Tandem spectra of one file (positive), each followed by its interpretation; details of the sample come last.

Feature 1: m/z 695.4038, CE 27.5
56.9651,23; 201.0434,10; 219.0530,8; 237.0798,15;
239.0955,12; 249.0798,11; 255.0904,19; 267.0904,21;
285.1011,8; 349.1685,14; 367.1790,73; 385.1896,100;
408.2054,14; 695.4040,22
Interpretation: Not annotated.

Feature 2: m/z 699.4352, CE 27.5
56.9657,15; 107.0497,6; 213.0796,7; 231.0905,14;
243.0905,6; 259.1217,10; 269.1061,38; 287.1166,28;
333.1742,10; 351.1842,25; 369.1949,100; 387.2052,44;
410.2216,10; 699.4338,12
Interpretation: No confident match or formula.

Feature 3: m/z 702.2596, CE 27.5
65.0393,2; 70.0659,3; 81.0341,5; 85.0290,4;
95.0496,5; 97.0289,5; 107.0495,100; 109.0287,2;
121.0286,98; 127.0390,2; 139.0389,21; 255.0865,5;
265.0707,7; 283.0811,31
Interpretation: C31H44NO17+; most likely C31H40O17 as [M+NH4]+. No structure assigned.
Fragment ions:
- 81.0341: C5H5O+
- 95.0496: C6H7O+
- 97.0289: C5H5O2+
- 107.0495: C7H7O+
- 121.0286: C7H5O2+
- 139.0389: C7H7O3+
- 255.0865: C12H15O6+
- 265.0707: C13H13O6+
- 283.0811: C13H15O7+

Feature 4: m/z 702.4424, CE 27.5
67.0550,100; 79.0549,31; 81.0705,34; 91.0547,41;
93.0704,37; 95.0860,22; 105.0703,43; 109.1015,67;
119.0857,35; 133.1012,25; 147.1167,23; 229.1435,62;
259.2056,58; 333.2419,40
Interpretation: C36H64NO12+; most likely C36H60O12 as [M+NH4]+. No structure assigned.
Fragment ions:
- 67.0550: C5H7+
- 79.0549: C6H7+
- 81.0705: C6H9+
- 91.0547: C7H7+
- 93.0704: C7H9+
- 95.0860: C7H11+
- 105.0703: C8H9+
- 109.1015: C8H13+
- 119.0857: C9H11+
- 133.1012: C10H13+
- 147.1167: C11H15+
- 229.1435: C12H21O4+
- 259.2056: C18H27O+

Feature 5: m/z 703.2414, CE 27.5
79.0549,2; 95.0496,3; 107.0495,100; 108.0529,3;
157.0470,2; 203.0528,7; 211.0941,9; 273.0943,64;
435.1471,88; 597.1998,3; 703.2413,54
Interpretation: Not annotated.

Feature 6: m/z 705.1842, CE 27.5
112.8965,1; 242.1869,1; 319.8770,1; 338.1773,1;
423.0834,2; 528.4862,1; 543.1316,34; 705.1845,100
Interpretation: Not annotated.

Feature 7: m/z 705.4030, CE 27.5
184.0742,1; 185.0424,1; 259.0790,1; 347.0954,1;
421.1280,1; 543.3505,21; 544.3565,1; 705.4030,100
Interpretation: C33H62NaO14+; most likely C33H62O14 as [M+Na]+. No structure assigned.
Fragment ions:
- 347.0954: C12H20NaO10+
- 543.3505: C27H52NaO9+ (loss of C6H10O5)
- 705.4030: C33H62NaO14+ precursor

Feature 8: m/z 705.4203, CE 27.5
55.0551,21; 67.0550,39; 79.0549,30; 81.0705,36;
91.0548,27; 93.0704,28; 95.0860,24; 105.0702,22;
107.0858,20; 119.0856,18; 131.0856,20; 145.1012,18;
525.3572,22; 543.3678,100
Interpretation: Composition C39H61O11+; not identified further.
Fragment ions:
- 55.0551: C4H7+
- 67.0550: C5H7+
- 79.0549: C6H7+
- 81.0705: C6H9+
- 91.0548: C7H7+
- 93.0704: C7H9+
- 95.0860: C7H11+
- 105.0702: C8H9+
- 107.0858: C8H11+
- 119.0856: C9H11+
- 131.0856: C10H11+
- 145.1012: C11H13+
- 543.3678: C33H51O6+ (loss of C6H10O5)

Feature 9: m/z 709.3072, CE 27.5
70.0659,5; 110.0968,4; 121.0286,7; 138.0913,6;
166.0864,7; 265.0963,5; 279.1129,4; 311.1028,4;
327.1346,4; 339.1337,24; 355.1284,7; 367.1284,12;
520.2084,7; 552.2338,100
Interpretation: Unknown.

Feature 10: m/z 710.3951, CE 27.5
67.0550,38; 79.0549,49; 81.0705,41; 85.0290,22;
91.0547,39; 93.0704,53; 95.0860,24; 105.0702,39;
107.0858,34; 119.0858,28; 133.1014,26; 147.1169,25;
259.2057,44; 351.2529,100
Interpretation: C33H60NO15+; most likely C33H56O15 as [M+NH4]+. No structure assigned.
Fragment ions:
- 67.0550: C5H7+
- 79.0549: C6H7+
- 81.0705: C6H9+
- 85.0290: C4H5O2+
- 91.0547: C7H7+
- 93.0704: C7H9+
- 95.0860: C7H11+
- 105.0702: C8H9+
- 107.0858: C8H11+
- 119.0858: C9H11+
- 133.1014: C10H13+
- 147.1169: C11H15+
- 259.2057: C18H27O+
- 351.2529: C21H35O4+

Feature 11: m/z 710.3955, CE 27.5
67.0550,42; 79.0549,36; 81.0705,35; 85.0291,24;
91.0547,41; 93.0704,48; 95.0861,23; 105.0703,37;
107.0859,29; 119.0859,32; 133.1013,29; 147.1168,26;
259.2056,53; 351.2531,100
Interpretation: C33H60NO15+; most likely C33H56O15 as [M+NH4]+. No structure assigned.
Fragment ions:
- 67.0550: C5H7+
- 79.0549: C6H7+
- 81.0705: C6H9+
- 85.0291: C4H5O2+
- 91.0547: C7H7+
- 93.0704: C7H9+
- 95.0861: C7H11+
- 105.0703: C8H9+
- 107.0859: C8H11+
- 119.0859: C9H11+
- 133.1013: C10H13+
- 147.1168: C11H15+
- 259.2056: C18H27O+
- 351.2531: C21H35O4+

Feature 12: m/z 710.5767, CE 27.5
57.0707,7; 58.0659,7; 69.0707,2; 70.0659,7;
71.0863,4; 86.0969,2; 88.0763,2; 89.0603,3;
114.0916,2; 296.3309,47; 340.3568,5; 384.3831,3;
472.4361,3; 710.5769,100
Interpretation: Not annotated.

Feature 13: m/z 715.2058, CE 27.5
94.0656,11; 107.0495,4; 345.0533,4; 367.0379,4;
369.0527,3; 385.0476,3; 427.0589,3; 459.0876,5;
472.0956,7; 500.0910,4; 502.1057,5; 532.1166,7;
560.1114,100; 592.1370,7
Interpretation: No annotation.

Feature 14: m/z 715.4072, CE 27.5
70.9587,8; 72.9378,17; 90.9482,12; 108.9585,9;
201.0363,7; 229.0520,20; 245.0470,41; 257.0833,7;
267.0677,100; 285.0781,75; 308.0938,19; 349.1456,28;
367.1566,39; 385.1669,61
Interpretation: Unassigned.

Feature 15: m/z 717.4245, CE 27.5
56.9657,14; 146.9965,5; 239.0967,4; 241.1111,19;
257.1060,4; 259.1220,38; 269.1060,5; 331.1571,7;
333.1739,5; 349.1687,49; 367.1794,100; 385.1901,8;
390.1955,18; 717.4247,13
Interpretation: No confident match or formula.

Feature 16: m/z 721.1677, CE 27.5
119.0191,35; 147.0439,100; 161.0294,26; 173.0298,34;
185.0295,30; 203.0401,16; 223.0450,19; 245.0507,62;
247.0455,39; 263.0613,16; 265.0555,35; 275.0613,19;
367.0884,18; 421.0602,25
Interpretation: Best formula C25H27F3N8O14 as [M+H]+; not identified further.
Fragment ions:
- 147.0439: C9H7O2+
- 173.0298: C3H9O8+
- 247.0455: C9H11O8+

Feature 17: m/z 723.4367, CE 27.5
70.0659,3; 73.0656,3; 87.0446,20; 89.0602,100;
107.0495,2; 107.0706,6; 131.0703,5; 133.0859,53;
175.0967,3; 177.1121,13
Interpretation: [M+H]+ of C32H66O17: HO-PEG16-OH, OCCOCCOCCOCCOCCOCCOCCOCCOCCOCCOCCOCCOCCOCCOCCOCCO.
Chance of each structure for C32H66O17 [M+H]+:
- HO-PEG16-OH, OCCOCCOCCOCCOCCOCCOCCOCCOCCOCCOCCOCCOCCOCCOCCOCCO, p=0.95
- other, p=0.05
Fragment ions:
- 87.0446: C4H7O2+
- 89.0602: C4H9O2+ from *CCOCCO
- 107.0706: C4H11O3+ from *OCCOCCO
- 131.0703: C6H11O3+
- 133.0859: C6H13O3+ from *CCOCCOCCO
- 177.1121: C8H17O4+ from *CCOCCOCCOCCO

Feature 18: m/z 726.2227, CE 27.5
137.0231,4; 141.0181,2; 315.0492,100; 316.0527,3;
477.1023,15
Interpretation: No confident match or formula.

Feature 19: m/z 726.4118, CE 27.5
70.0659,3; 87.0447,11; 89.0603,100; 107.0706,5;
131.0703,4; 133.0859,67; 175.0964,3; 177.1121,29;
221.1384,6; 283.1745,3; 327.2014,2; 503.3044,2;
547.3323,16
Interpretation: C30H64NO18+; most likely C30H60O18 as [M+NH4]+. No structure assigned.
Chance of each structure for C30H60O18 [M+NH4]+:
- OCCOCCOCCOCCOCCOCCOCCOCCOCCOCCOCCOCCOC1OC(CO)C(O)C(O)C1O (in silico), p=0.18
- other, p=0.82
Fragment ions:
- 87.0447: C4H7O2+
- 89.0603: C4H9O2+
- 107.0706: C4H11O3+
- 131.0703: C6H11O3+
- 133.0859: C6H13O3+
- 177.1121: C8H17O4+
- 221.1384: C10H21O5+
- 547.3323: C24H51O13+ (loss of C6H13NO5)

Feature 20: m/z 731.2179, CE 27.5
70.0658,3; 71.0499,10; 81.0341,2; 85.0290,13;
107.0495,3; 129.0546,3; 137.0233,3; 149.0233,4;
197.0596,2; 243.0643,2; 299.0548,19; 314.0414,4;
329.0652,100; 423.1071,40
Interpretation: No confident match or formula.

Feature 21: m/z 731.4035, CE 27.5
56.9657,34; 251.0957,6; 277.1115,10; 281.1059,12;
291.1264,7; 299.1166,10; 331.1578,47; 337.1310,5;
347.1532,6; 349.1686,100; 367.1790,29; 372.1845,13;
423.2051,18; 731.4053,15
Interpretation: Unknown.

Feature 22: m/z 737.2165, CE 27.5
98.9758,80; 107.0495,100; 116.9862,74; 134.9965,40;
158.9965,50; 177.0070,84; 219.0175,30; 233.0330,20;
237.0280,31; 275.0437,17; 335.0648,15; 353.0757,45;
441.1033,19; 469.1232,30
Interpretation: No annotation.

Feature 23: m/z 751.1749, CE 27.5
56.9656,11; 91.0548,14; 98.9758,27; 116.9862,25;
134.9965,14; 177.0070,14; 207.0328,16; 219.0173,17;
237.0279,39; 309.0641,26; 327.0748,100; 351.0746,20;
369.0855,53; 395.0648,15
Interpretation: Not annotated.

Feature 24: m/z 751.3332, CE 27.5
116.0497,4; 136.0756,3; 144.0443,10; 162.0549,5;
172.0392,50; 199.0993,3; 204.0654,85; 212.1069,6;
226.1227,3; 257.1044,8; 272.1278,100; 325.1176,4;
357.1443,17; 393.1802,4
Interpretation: Not annotated.

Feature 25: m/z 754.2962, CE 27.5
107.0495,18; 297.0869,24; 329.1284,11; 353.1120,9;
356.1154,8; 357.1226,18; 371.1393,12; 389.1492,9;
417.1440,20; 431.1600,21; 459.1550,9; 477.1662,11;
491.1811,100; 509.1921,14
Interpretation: No annotation.

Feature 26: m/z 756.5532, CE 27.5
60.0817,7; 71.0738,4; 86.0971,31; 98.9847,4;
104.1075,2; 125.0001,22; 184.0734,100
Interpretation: Fragments are those of a phosphatidylcholine. Mass fits PC 34:3, C42H78NO8P, as [M+H]+.
Fragment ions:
- 60.0817: C3H10N+
- 86.0971: C5H12N+
- 125.0001: C2H6O4P+
- 184.0734: C5H15NO4P+

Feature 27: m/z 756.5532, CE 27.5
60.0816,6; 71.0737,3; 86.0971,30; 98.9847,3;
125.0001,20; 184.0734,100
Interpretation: Fragments are those of a phosphatidylcholine. Mass fits PC 34:3, C42H78NO8P, as [M+H]+.
Fragment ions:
- 60.0816: C3H10N+
- 86.0971: C5H12N+
- 125.0001: C2H6O4P+
- 184.0734: C5H15NO4P+

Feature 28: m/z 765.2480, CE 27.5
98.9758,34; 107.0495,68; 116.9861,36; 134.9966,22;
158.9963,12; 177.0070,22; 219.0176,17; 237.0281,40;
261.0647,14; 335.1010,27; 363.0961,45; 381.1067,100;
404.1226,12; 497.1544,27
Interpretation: Unknown.

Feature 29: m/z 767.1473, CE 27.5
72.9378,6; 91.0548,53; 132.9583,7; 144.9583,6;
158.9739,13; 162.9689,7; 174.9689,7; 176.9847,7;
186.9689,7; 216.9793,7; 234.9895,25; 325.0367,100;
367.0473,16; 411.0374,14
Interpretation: No confident match or formula.

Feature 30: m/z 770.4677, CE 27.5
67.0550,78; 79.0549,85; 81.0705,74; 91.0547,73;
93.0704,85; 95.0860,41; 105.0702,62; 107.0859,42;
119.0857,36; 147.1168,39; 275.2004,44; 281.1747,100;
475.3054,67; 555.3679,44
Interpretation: Level 4: C40H64O13 | [M+NH4]+.
Fragment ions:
- 67.0550: C5H7+
- 79.0549: C6H7+
- 81.0705: C6H9+
- 91.0547: C7H7+
- 93.0704: C7H9+
- 95.0860: C7H11+
- 105.0702: C8H9+
- 107.0859: C8H11+
- 119.0857: C9H11+
- 147.1168: C11H15+
- 275.2004: C18H27O2+
- 281.1747: C16H25O4+
- 475.3054: C28H43O6+

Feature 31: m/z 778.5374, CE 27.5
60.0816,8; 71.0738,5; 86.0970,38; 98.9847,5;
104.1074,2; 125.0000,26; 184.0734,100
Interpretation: Lipid: PC 36:6 (C44H76NO8P, [M+H]+).
Fragment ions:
- 60.0816: C3H10N+
- 86.0970: C5H12N+
- 98.9847: H4O4P+
- 125.0000: C2H6O4P+
- 184.0734: C5H15NO4P+

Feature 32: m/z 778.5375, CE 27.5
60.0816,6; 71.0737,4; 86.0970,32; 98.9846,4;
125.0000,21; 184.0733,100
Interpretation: phosphatidylcholine; PC 36:6; C44H76NO8P; [M+H]+.
Fragment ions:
- 60.0816: C3H10N+
- 86.0970: C5H12N+
- 98.9846: H4O4P+
- 125.0000: C2H6O4P+
- 184.0733: C5H15NO4P+

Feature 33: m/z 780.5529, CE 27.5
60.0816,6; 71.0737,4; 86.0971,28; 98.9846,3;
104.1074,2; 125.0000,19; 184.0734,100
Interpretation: Level 3: PC 36:5 | C44H78NO8P | [M+H]+. Only the total of carbons and double bonds is known.
Fragment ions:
- 60.0816: C3H10N+
- 86.0971: C5H12N+
- 125.0000: C2H6O4P+
- 184.0734: C5H15NO4P+

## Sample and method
Species named by the depositors: Cucurbita moschata
Acquired on: Q Exactive
Study: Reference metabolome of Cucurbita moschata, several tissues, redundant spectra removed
